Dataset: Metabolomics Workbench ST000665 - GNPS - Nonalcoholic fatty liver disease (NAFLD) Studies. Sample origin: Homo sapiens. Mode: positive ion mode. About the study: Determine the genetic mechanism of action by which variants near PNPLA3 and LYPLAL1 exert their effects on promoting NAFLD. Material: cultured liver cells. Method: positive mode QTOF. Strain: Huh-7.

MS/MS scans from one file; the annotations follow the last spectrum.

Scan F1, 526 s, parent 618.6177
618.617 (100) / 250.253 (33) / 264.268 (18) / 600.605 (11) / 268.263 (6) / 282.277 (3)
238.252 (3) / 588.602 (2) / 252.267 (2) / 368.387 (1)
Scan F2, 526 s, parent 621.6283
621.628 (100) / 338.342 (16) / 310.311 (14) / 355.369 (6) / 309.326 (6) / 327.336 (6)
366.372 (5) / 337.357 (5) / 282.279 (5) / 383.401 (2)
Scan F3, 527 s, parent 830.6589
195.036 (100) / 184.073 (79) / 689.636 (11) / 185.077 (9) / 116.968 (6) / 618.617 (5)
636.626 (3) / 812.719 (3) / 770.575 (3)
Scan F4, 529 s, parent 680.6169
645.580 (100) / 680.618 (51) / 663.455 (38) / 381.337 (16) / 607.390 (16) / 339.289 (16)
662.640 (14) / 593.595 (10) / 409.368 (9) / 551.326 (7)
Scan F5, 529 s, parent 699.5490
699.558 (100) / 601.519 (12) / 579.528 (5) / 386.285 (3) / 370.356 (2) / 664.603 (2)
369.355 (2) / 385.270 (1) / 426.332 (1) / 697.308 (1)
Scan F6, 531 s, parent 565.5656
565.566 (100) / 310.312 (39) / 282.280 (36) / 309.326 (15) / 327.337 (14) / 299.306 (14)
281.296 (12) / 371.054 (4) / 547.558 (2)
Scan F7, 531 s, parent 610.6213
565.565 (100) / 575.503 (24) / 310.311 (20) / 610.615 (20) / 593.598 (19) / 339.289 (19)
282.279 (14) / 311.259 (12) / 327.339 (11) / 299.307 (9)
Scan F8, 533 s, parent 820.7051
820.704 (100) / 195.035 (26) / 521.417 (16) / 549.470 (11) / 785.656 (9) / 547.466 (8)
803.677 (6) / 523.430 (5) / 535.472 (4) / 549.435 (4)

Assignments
F1 (618.6177): Composition C41H80NO2+; not identified further. Class: Sphingolipids.
F2 (621.6283): Ion C40H81N2O2+, likely [M+H]+ of C40H80N2O2; structure open.
Ranked candidates for C40H80N2O2 [M+H]+: CCCCCCCCCCCCCCCCCCCC(=O)NCCNC(=O)CCCCCCCCCCCCCCCCC (in silico), p=21%; other, p=79%
F3 (830.6589): Formula only (level 4): ion C47H93NO8P+; adduct uncertain.
F4 (680.6169): Ion C42H82NO5+, likely [M+NH4]+ of C42H78O5; structure open. Class: Glycerolipids.
F5 (699.5490): Unknown.
F6 (565.5656): Composition C36H73N2O2+; not identified further. Class: Fatty Acyls. Possibly an in-source product of F7.
F7 (610.6213): The ion is best explained as C38H80N3O2+.
F8 (820.7051): No annotation.
